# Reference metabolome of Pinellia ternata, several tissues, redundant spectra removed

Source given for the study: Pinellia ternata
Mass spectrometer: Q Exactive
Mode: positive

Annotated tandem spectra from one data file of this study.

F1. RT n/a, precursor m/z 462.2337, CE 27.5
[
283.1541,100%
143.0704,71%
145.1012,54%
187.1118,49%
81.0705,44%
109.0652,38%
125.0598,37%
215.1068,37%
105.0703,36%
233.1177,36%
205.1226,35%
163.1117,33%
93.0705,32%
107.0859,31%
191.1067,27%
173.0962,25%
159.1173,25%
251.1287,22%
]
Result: C21H36NO10+; most likely C21H32O10 as [M+NH4]+. No structure assigned. Confidence 0.94.
Peak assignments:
  81.0705 = C6H9+
  93.0705 = C7H9+
  105.0703 = C8H9+
  107.0859 = C8H11+
  109.0652 = C7H9O+
  125.0598 = C7H9O2+
  143.0704 = C7H11O3+
  145.1012 = C11H13+
  159.1173 = C12H15+
  163.1117 = C11H15O+
  173.0962 = C12H13O+
  187.1118 = C13H15O+
  191.1067 = C12H15O2+
  205.1226 = C13H17O2+
  215.1068 = C14H15O2+
  233.1177 = C14H17O3+
  251.1287 = C14H19O4+
  283.1541 = C15H23O5+ (C6H13NO5 lost)

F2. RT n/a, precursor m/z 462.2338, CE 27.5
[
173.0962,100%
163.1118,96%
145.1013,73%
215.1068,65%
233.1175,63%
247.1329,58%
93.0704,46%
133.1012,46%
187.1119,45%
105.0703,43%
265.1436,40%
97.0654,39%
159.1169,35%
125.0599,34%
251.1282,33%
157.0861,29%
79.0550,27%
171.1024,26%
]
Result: C21H36NO10+; most likely C21H32O10 as [M+NH4]+. No structure assigned. Confidence 0.98.
Peak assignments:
  79.0550 = C6H7+
  93.0704 = C7H9+
  97.0654 = C6H9O+
  105.0703 = C8H9+
  125.0599 = C7H9O2+
  133.1012 = C10H13+
  145.1013 = C11H13+
  157.0861 = C8H13O3+
  159.1169 = C12H15+
  163.1118 = C11H15O+
  171.1024 = C9H15O3+
  173.0962 = C12H13O+
  187.1119 = C13H15O+
  215.1068 = C14H15O2+
  233.1175 = C14H17O3+
  247.1329 = C15H19O3+
  251.1282 = C14H19O4+
  265.1436 = C15H21O4+ (C6H15NO6 lost)

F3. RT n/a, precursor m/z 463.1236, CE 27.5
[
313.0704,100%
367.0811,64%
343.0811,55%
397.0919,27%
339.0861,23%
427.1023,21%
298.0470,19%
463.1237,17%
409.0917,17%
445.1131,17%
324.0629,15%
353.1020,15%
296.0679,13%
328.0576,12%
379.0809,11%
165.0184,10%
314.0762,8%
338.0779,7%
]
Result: C22H22O11, seen as [M+H]+. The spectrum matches Isoscoparin, COc1cc(-c2cc(=O)c3c(O)c(C4OC(CO)C(O)C(O)C4O)c(O)cc3o2)ccc1O (MSI level 2).
Peak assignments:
  165.0184 = C8H5O4+
  296.0679 = C17H12O5+•
  298.0470 = C16H10O6+•
  313.0704 = C17H13O6+ (C5H10O5 lost)
  324.0629 = C18H12O6+•
  328.0576 = C17H12O7+•
  339.0861 = C19H15O6+ (C3H8O5 lost)
  343.0811 = C18H15O7+ (C4H8O4 lost)
  353.1020 = C20H17O6+ (C2H6O5 lost)
  367.0811 = C20H15O7+ (C2H8O4 lost)
  379.0809 = C21H15O7+ (CH8O4 lost)
  397.0919 = C21H17O8+ (CH6O3 lost)
  409.0917 = C22H17O8+ (3 H2O lost)
  427.1023 = C22H19O9+ (2 H2O lost)
  445.1131 = C22H21O10+ (H2O lost)
  463.1237 = precursor

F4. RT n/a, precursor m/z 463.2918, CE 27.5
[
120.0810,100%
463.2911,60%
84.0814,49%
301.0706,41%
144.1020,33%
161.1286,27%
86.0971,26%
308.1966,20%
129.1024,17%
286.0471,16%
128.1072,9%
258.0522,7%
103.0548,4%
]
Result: C24H39N4O5+; most likely C24H38N4O5 as [M+H]+. No structure assigned. Confidence 0.96.
Peak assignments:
  84.0814 = C5H10N+
  86.0971 = C5H12N+
  103.0548 = C8H7+
  120.0810 = C8H10N+
  128.1072 = C7H14NO+
  129.1024 = C6H13N2O+
  144.1020 = C7H14NO2+
  161.1286 = C7H17N2O2+
  308.1966 = C16H26N3O3+ (C8H13NO2 lost)
  463.2911 = precursor
Candidates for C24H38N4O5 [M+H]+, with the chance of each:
  COC(=O)C(CCCCN)NC(=O)C(Cc1ccccc1)NC(=O)C(CC(C)C)NC(C)=O (in silico): 0.14
  CCC(C)C(NC(C)=O)C(=O)NC(Cc1ccccc1)C(=O)NC(CCCCN)C(=O)OC (in silico): 0.05
  not listed: 0.81

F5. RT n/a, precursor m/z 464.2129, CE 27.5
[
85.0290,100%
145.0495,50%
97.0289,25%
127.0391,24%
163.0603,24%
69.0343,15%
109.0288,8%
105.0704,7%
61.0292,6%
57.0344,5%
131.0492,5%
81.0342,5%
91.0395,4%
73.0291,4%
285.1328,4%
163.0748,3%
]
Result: C20H34NO11+; most likely C20H30O11 as [M+NH4]+. No structure assigned. Confidence 0.98.
Peak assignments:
  57.0344 = C3H5O+
  61.0292 = C2H5O2+
  69.0343 = C4H5O+
  73.0291 = C3H5O2+
  81.0342 = C5H5O+
  85.0290 = C4H5O2+
  91.0395 = C3H7O3+
  97.0289 = C5H5O2+
  105.0704 = C8H9+
  109.0288 = C6H5O2+
  127.0391 = C6H7O3+
  131.0492 = C9H7O+
  145.0495 = C6H9O4+
  163.0603 = C6H11O5+
Candidates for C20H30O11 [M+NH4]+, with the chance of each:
  OCC1OC(OCC2OC(OCCc3ccccc3)C(O)C(O)C2O)C(O)C(O)C1O: 0.13
  Phenethyl sophoroside, OCC1OC(OC2C(OCCc3ccccc3)OC(CO)C(O)C2O)C(O)C(O)C1O: 0.07
  not listed: 0.80

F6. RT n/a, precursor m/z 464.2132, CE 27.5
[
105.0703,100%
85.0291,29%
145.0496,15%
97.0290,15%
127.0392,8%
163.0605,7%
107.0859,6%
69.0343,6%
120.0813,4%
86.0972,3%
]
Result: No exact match. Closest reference: Benzyl gentiobioside, OCC1OC(OCC2OC(OCc3ccccc3)C(O)C(O)C2O)C(O)C(O)C1O ([M+NH4]+ 450.1970), shifted by +14.0157 (+CH2). 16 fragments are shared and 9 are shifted. Formula C20H30O11, [M+NH4]+. Suggests one more CH2 (methylated form or homolog). The link is tentative.
Peak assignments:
  69.0343 = C4H5O+
  85.0291 = C4H5O2+
  97.0290 = C5H5O2+
  105.0703 = C8H9+
  127.0392 = C6H7O3+
  145.0496 = C6H9O4+
  163.0605 = C6H11O5+

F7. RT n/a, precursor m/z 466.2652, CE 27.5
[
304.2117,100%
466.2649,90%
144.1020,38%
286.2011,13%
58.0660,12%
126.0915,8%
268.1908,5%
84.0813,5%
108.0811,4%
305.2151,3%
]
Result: Ion formula probably C21H40NO10+. Confidence 0.63.
Peak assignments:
  58.0660 = C3H8N+
  84.0813 = C5H10N+
  108.0811 = C7H10N+
  126.0915 = C7H12NO+
  144.1020 = C7H14NO2+
  268.1908 = C15H26NO3+ (C6H14O7 lost)
  286.2011 = C15H28NO4+ (C6H12O6 lost)
  304.2117 = C15H30NO5+ (C6H10O5 lost)
  466.2649 = precursor

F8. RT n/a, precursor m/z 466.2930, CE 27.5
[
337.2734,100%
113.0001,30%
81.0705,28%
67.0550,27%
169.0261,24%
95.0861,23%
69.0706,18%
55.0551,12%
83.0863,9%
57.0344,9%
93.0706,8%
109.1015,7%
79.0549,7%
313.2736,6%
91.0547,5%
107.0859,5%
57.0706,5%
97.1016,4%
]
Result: C22H45NO7P+; most likely C22H41O7P as [M+NH4]+. No structure assigned. Likely class: Glycerophospholipids. Confidence 0.95.
Peak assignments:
  55.0551 = C4H7+
  57.0344 = C3H5O+
  57.0706 = C4H9+
  67.0550 = C5H7+
  69.0706 = C5H9+
  79.0549 = C6H7+
  81.0705 = C6H9+
  83.0863 = C6H11+
  91.0547 = C7H7+
  93.0706 = C7H9+
  95.0861 = C7H11+
  107.0859 = C8H11+
  109.1015 = C8H13+
  113.0001 = CH6O4P+
  169.0261 = C4H10O5P+
  313.2736 = C19H37O3+ (C3H8NO4P lost)
  337.2734 = C21H37O3+ (CH8NO4P lost)
Candidates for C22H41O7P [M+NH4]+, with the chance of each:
  CCCCCC=CCC=CCCCCCCCC(=O)OCC(O)COP(=O)(O)OC: 0.52
  CCCCCC=CCC=CCCCCCCCC(=O)OC(CO)COP(=O)(O)OC (in silico): 0.04
  not listed: 0.44

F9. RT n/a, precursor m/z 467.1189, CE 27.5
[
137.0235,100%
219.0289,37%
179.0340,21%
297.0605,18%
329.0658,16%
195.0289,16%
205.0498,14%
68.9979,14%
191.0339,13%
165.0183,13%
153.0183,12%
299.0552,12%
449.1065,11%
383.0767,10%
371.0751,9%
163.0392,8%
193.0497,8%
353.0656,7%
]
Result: C21H23O12+; most likely C21H22O12 as [M+H]+. No structure assigned. Confidence 0.97.
Peak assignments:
  68.9979 = C3HO2+
  137.0235 = C7H5O3+
  153.0183 = C7H5O4+
  163.0392 = C9H7O3+
  165.0183 = C8H5O4+
  179.0340 = C9H7O4+
  191.0339 = C10H7O4+
  193.0497 = C10H9O4+
  195.0289 = C9H7O5+
  205.0498 = C11H9O4+
  219.0289 = C11H7O5+
  297.0605 = C13H13O8+ (C8H10O4 lost)
  299.0552 = C16H11O6+ (C5H12O6 lost)
  329.0658 = C17H13O7+ (C4H10O5 lost)
  353.0656 = C19H13O7+ (C2H10O5 lost)
  383.0767 = C20H15O8+ (CH8O4 lost)

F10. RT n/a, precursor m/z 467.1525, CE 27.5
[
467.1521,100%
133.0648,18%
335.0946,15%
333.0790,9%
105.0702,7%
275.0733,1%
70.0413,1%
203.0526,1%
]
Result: C20H28NaO11+; most likely C20H28O11 as [M+Na]+. No structure assigned. Confidence 0.99.
Peak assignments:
  105.0702 = C8H9+
  133.0648 = C9H9O+
  275.0733 = C9H16NaO8+ (C11H12O3 lost)
  333.0790 = C11H18NaO10+ (C9H10O lost)
  335.0946 = C11H20NaO10+ (C9H8O lost)
  467.1521 = precursor
Candidates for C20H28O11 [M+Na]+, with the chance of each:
  Oc1ccc(C=CCOC2OC(COC3OCC(O)C(O)C3O)C(O)C(O)C2O)cc1: 0.09
  OCC1(O)COC(OCC2OC(OCC=Cc3ccc(O)cc3)C(O)C(O)C2O)C1O (in silico): 0.03
  not listed: 0.88

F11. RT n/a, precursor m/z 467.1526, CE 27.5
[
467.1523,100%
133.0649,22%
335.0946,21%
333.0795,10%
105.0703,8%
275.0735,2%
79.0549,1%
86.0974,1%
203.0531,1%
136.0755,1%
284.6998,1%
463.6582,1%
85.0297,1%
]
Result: C20H28NaO11+; most likely C20H28O11 as [M+Na]+. No structure assigned. Confidence 0.99.
Peak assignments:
  79.0549 = C6H7+
  105.0703 = C8H9+
  133.0649 = C9H9O+
  203.0531 = C6H12NaO6+
  275.0735 = C9H16NaO8+ (C11H12O3 lost)
  333.0795 = C11H18NaO10+ (C9H10O lost)
  335.0946 = C11H20NaO10+ (C9H8O lost)
  467.1523 = precursor
Candidates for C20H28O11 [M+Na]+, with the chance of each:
  Oc1ccc(C=CCOC2OC(COC3OCC(O)C(O)C3O)C(O)C(O)C2O)cc1: 0.09
  OCC1(O)COC(OCC2OC(OCC=Cc3ccc(O)cc3)C(O)C(O)C2O)C1O (in silico): 0.03
  not listed: 0.88

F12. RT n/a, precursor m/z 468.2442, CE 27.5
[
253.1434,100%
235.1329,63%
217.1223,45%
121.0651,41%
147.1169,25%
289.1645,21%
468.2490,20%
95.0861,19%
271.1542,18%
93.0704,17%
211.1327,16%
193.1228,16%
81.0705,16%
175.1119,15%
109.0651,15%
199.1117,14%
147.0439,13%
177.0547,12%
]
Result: C20H38NO11+; most likely C20H34O11 as [M+NH4]+. No structure assigned. Confidence 0.98.
Peak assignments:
  81.0705 = C6H9+
  93.0704 = C7H9+
  95.0861 = C7H11+
  109.0651 = C7H9O+
  121.0651 = C8H9O+
  147.0439 = C9H7O2+
  147.1169 = C11H15+
  175.1119 = C12H15O+
  177.0547 = C10H9O3+
  193.1228 = C12H17O2+
  199.1117 = C14H15O+
  211.1327 = C12H19O3+
  217.1223 = C14H17O2+
  235.1329 = C14H19O3+
  253.1434 = C14H21O4+
  271.1542 = C14H23O5+ (C6H15NO6 lost)
  289.1645 = C14H25O6+ (C6H13NO5 lost)
  468.2490 = precursor

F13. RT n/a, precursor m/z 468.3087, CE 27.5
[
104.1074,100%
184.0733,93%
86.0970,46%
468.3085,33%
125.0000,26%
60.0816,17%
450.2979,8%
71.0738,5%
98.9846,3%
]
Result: LPC 14:0, C22H46NO7P, [M+H]+; lysophosphatidylcholine by its class-specific fragments.
Peak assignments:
  60.0816 = C3H10N+
  86.0970 = C5H12N+
  104.1074 = C5H14NO+
  125.0000 = C2H6O4P+
  184.0733 = C5H15NO4P+
  450.2979 = C22H45NO6P+ (H2O lost)
  468.3085 = precursor

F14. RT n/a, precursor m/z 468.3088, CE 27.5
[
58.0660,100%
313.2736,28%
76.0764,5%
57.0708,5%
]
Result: The ion is C22H47NO7P+. Likely class: Glycerophospholipids. Confidence 0.97.
Peak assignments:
  57.0708 = C4H9+
  58.0660 = C3H8N+
  76.0764 = C3H10NO+
  313.2736 = C19H37O3+ (C3H10NO4P lost)

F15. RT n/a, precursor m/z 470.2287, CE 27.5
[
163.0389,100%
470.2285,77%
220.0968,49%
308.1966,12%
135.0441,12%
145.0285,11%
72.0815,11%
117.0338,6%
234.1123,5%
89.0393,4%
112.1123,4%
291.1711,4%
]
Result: C25H31N3O6, [M+H]+: Di-caffeoyl-spermidine or an isomer (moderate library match). O=C(C=Cc1ccc(O)c(O)c1)NCCCCNCCCNC(=O)C=Cc1ccc(O)c(O)c1.
Peak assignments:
  163.0389 = C9H7O3+
  220.0968 = C12H14NO3+
  234.1123 = C13H16NO3+
  291.1711 = C16H23N2O3+ (C9H9NO3 lost)
  308.1966 = C16H26N3O3+ (C9H6O3 lost)
  470.2285 = precursor

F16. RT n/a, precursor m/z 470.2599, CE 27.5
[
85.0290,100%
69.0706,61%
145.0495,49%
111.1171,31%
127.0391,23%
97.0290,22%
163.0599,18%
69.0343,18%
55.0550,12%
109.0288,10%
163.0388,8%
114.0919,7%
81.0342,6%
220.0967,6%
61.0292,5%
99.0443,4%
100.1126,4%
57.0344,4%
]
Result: C20H40NO11+; most likely C20H36O11 as [M+NH4]+. No structure assigned. Confidence 0.98.
Peak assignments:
  55.0550 = C4H7+
  61.0292 = C2H5O2+
  69.0343 = C4H5O+
  69.0706 = C5H9+
  81.0342 = C5H5O+
  85.0290 = C4H5O2+
  97.0290 = C5H5O2+
  99.0443 = C5H7O2+
  109.0288 = C6H5O2+
  111.1171 = C8H15+
  127.0391 = C6H7O3+
  145.0495 = C6H9O4+
  163.0388 = C9H7O3+
  163.0599 = C6H11O5+
  220.0967 = C12H14NO3+

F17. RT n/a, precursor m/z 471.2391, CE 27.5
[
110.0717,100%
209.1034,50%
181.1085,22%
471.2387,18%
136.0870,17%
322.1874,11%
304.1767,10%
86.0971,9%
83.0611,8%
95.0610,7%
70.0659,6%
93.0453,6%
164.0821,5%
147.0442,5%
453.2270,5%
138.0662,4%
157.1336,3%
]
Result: C20H35N6O5S+; most likely C20H34N6O5S as [M+H]+. No structure assigned. Confidence 0.97.
Peak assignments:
  70.0659 = C4H8N+
  83.0611 = C4H7N2+
  86.0971 = C5H12N+
  93.0453 = C5H5N2+
  95.0610 = C5H7N2+
  110.0717 = C5H8N3+
  136.0870 = C7H10N3+
  138.0662 = C6H8N3O+
  164.0821 = C8H10N3O+
  181.1085 = C8H13N4O+
  209.1034 = C9H13N4O2+
  304.1767 = C15H22N5O2+ (C5H13NO3S lost)
  322.1874 = C15H24N5O3+ (C5H11NO2S lost)
  453.2270 = C20H33N6O4S+ (H2O lost)
  471.2387 = precursor
Candidates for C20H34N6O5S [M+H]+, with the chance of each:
  CSCCC(NC(=O)C(CC(C)C)NC(=O)C(C)NC(=O)C(N)Cc1cnc[nH]1)C(=O)O (in silico): 0.10
  CCC(C)C(NC(=O)C(C)NC(=O)C(N)Cc1cnc[nH]1)C(=O)NC(CCSC)C(=O)O (in silico): 0.05
  not listed: 0.85

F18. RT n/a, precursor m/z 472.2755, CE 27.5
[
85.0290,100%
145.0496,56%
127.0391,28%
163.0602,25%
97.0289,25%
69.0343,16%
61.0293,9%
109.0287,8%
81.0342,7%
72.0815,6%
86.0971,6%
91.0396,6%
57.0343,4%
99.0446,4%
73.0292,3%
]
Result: C20H42NO11+; most likely C20H38O11 as [M+NH4]+. No structure assigned. Confidence 0.97.
Peak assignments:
  57.0343 = C3H5O+
  61.0293 = C2H5O2+
  69.0343 = C4H5O+
  81.0342 = C5H5O+
  85.0290 = C4H5O2+
  91.0396 = C3H7O3+
  97.0289 = C5H5O2+
  99.0446 = C5H7O2+
  109.0287 = C6H5O2+
  127.0391 = C6H7O3+
  145.0496 = C6H9O4+
  163.0602 = C6H11O5+
Candidates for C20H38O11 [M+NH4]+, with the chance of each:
  CCCCCCCCOC1OC(CO)C(OC2OC(CO)C(O)C(O)C2O)C(O)C1O: 0.18
  not listed: 0.82

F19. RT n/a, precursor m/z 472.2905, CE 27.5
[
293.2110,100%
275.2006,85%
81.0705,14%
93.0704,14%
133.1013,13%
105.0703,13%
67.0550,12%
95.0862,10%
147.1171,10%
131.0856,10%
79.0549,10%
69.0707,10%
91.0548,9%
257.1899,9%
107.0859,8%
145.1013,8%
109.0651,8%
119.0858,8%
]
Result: C24H42NO8+; most likely C24H38O8 as [M+NH4]+. No structure assigned. Confidence 0.99.
Peak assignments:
  67.0550 = C5H7+
  69.0707 = C5H9+
  79.0549 = C6H7+
  81.0705 = C6H9+
  91.0548 = C7H7+
  93.0704 = C7H9+
  95.0862 = C7H11+
  105.0703 = C8H9+
  107.0859 = C8H11+
  109.0651 = C7H9O+
  119.0858 = C9H11+
  131.0856 = C10H11+
  133.1013 = C10H13+
  145.1013 = C11H13+
  147.1171 = C11H15+
  257.1899 = C18H25O+
  275.2006 = C18H27O2+ (C6H15NO6 lost)
  293.2110 = C18H29O3+ (C6H13NO5 lost)

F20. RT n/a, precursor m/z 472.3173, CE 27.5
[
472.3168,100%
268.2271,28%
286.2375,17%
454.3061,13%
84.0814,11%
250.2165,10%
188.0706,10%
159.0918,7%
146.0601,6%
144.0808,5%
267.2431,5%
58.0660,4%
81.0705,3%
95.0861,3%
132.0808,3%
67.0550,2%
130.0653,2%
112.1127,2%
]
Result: C27H42N3O4+; most likely C27H41N3O4 as [M+H]+. No structure assigned. Confidence 0.93.
Peak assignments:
  58.0660 = C3H8N+
  67.0550 = C5H7+
  81.0705 = C6H9+
  84.0814 = C5H10N+
  95.0861 = C7H11+
  112.1127 = C7H14N+
  130.0653 = C9H8N+
  132.0808 = C9H10N+
  144.0808 = C10H10N+
  146.0601 = C9H8NO+
  159.0918 = C10H11N2+
  188.0706 = C11H10NO2+
  250.2165 = C16H28NO+
  267.2431 = C16H31N2O+
  268.2271 = C16H30NO2+
  286.2375 = C16H32NO3+ (C11H10N2O lost)
  454.3061 = C27H40N3O3+ (H2O lost)
  472.3168 = precursor
Candidates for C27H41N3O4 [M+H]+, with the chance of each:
  CC1NC(CCCCCCCCCC(=O)NC(Cc2c[nH]c3ccccc23)C(=O)O)CCC1O (in silico): 0.15
  not listed: 0.85

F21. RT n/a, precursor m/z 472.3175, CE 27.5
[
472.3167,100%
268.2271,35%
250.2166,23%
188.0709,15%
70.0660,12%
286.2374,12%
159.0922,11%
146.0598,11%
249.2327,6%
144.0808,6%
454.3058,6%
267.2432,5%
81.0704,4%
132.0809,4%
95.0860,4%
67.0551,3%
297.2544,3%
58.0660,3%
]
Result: C27H42N3O4+; most likely C27H41N3O4 as [M+H]+. No structure assigned. Confidence 0.95.
Peak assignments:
  58.0660 = C3H8N+
  67.0551 = C5H7+
  70.0660 = C4H8N+
  81.0704 = C6H9+
  95.0860 = C7H11+
  132.0809 = C9H10N+
  144.0808 = C10H10N+
  146.0598 = C9H8NO+
  159.0922 = C10H11N2+
  188.0709 = C11H10NO2+
  249.2327 = C16H29N2+
  250.2166 = C16H28NO+
  267.2432 = C16H31N2O+
  268.2271 = C16H30NO2+
  286.2374 = C16H32NO3+ (C11H10N2O lost)
  297.2544 = C17H33N2O2+ (C10H9NO2 lost)
  454.3058 = C27H40N3O3+ (H2O lost)
  472.3167 = precursor
Candidates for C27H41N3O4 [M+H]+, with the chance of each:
  CC1NC(CCCCCCCCCC(=O)NC(Cc2c[nH]c3ccccc23)C(=O)O)CCC1O (in silico): 0.15
  not listed: 0.85

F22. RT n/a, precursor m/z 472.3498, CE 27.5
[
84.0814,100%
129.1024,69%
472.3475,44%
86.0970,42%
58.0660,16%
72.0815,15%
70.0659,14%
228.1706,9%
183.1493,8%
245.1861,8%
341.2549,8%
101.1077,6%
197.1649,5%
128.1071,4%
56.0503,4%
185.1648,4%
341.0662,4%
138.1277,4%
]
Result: C23H46N5O5+; most likely C23H45N5O5 as [M+H]+. No structure assigned. Confidence 0.96.
Peak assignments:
  56.0503 = C3H6N+
  58.0660 = C3H8N+
  70.0659 = C4H8N+
  72.0815 = C4H10N+
  84.0814 = C5H10N+
  86.0970 = C5H12N+
  101.1077 = C5H13N2+
  128.1071 = C7H14NO+
  129.1024 = C6H13N2O+
  183.1493 = C10H19N2O+
  185.1648 = C10H21N2O+
  197.1649 = C11H21N2O+
  228.1706 = C11H22N3O2+
  245.1861 = C12H25N2O3+
  341.2549 = C17H33N4O3+ (C6H13NO2 lost)
  472.3475 = precursor

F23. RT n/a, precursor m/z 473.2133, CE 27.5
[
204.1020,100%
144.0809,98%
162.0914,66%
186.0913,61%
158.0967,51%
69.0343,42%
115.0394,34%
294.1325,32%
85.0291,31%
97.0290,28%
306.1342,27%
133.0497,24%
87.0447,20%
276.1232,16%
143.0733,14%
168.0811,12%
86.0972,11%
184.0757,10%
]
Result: C21H33N2O10+; most likely C21H29NO10 as [M+NH4]+. No structure assigned. Confidence 0.94.
Peak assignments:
  69.0343 = C4H5O+
  85.0291 = C4H5O2+
  86.0972 = C5H12N+
  87.0447 = C4H7O2+
  97.0290 = C5H5O2+
  115.0394 = C5H7O3+
  133.0497 = C5H9O4+
  143.0733 = C10H9N+•
  144.0809 = C10H10N+
  158.0967 = C11H12N+
  162.0914 = C10H12NO+
  168.0811 = C12H10N+
  184.0757 = C12H10NO+
  186.0913 = C12H12NO+
  204.1020 = C12H14NO2+
  276.1232 = C15H18NO4+ (C6H15NO6 lost)
  306.1342 = C16H20NO5+ (C5H13NO5 lost)

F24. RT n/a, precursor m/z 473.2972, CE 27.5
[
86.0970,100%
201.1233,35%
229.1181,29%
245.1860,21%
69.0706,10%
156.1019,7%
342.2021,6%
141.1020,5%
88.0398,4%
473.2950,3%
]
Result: C22H41N4O7+; most likely C22H40N4O7 as [M+H]+. No structure assigned. Confidence 0.98.
Peak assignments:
  69.0706 = C5H9+
  86.0970 = C5H12N+
  141.1020 = C7H13N2O+
  156.1019 = C8H14NO2+
  201.1233 = C9H17N2O3+
  229.1181 = C10H17N2O4+
  245.1860 = C12H25N2O3+
  342.2021 = C16H28N3O5+ (C6H13NO2 lost)
  473.2950 = precursor

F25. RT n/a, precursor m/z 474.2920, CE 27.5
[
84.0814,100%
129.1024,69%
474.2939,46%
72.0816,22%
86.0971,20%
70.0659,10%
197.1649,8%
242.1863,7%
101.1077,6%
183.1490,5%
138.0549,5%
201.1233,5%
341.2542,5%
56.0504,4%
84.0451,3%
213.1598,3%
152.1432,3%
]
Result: C21H40N5O7+; most likely C21H39N5O7 as [M+H]+. No structure assigned. Confidence 0.92.
Peak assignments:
  70.0659 = C4H8N+
  72.0816 = C4H10N+
  84.0814 = C5H10N+
  86.0971 = C5H12N+
  101.1077 = C5H13N2+
  129.1024 = C6H13N2O+
  138.0549 = C7H8NO2+
  183.1490 = C10H19N2O+
  197.1649 = C11H21N2O+
  201.1233 = C9H17N2O3+
  242.1863 = C12H24N3O2+
  341.2542 = C17H33N4O3+ (C4H7NO4 lost)
  474.2939 = precursor

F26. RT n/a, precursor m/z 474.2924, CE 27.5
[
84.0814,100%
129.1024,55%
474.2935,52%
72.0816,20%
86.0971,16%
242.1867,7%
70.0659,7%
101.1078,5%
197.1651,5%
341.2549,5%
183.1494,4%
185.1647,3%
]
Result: C21H40N5O7+; most likely C21H39N5O7 as [M+H]+. No structure assigned. Confidence 0.93.
Peak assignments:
  70.0659 = C4H8N+
  72.0816 = C4H10N+
  84.0814 = C5H10N+
  86.0971 = C5H12N+
  101.1078 = C5H13N2+
  129.1024 = C6H13N2O+
  183.1494 = C10H19N2O+
  197.1651 = C11H21N2O+
  242.1867 = C12H24N3O2+
  341.2549 = C17H33N4O3+ (C4H7NO4 lost)
  474.2935 = precursor

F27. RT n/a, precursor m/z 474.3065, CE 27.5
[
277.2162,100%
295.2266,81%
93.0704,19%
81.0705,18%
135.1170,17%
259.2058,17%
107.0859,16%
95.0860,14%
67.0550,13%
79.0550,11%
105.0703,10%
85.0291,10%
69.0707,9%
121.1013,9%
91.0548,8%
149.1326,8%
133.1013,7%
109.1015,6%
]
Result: C24H44NO8+; most likely C24H40O8 as [M+NH4]+. No structure assigned. Confidence 0.92.
Peak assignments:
  67.0550 = C5H7+
  69.0707 = C5H9+
  79.0550 = C6H7+
  81.0705 = C6H9+
  85.0291 = C4H5O2+
  91.0548 = C7H7+
  93.0704 = C7H9+
  95.0860 = C7H11+
  105.0703 = C8H9+
  107.0859 = C8H11+
  109.1015 = C8H13+
  121.1013 = C9H13+
  133.1013 = C10H13+
  135.1170 = C10H15+
  149.1326 = C11H17+
  259.2058 = C18H27O+
  277.2162 = C18H29O2+ (C6H15NO6 lost)
  295.2266 = C18H31O3+ (C6H13NO5 lost)

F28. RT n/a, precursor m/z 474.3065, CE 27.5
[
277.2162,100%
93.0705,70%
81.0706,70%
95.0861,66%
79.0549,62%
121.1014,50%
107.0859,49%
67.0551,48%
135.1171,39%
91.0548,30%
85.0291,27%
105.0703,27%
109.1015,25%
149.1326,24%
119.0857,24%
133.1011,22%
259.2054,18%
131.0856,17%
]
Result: C24H44NO8+; most likely C24H40O8 as [M+NH4]+. No structure assigned. Confidence 0.95.
Peak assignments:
  67.0551 = C5H7+
  79.0549 = C6H7+
  81.0706 = C6H9+
  85.0291 = C4H5O2+
  91.0548 = C7H7+
  93.0705 = C7H9+
  95.0861 = C7H11+
  105.0703 = C8H9+
  107.0859 = C8H11+
  109.1015 = C8H13+
  119.0857 = C9H11+
  121.1014 = C9H13+
  131.0856 = C10H11+
  133.1011 = C10H13+
  135.1171 = C10H15+
  149.1326 = C11H17+
  259.2054 = C18H27O+
  277.2162 = C18H29O2+ (C6H15NO6 lost)

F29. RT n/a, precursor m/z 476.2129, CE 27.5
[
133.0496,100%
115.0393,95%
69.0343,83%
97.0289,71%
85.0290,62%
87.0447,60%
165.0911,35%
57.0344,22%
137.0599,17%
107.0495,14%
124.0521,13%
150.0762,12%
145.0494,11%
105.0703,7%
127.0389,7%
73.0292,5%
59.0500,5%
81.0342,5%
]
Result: C21H34NO11+; most likely C21H30O11 as [M+NH4]+. No structure assigned. Confidence 0.98.
Peak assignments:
  57.0344 = C3H5O+
  59.0500 = C3H7O+
  69.0343 = C4H5O+
  73.0292 = C3H5O2+
  81.0342 = C5H5O+
  85.0290 = C4H5O2+
  87.0447 = C4H7O2+
  97.0289 = C5H5O2+
  105.0703 = C8H9+
  107.0495 = C7H7O+
  115.0393 = C5H7O3+
  124.0521 = C7H8O2+•
  127.0389 = C6H7O3+
  133.0496 = C5H9O4+
  137.0599 = C8H9O2+
  145.0494 = C6H9O4+
  150.0762 = C5H12NO4+
  165.0911 = C10H13O2+
Candidates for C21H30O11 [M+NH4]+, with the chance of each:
  2-Methoxy-4-allylphenyl 6-O-apio-furanosyl-glucopyranoside, C=CCc1ccc(OC2OC(COC3OCC(O)(CO)C3O)C(O)C(O)C2O)c(OC)c1: 0.50
  Gein, C=CCc1ccc(OC2OC(COC3OCC(O)C(O)C3O)C(O)C(O)C2O)c(OC)c1: 0.04
  not listed: 0.46
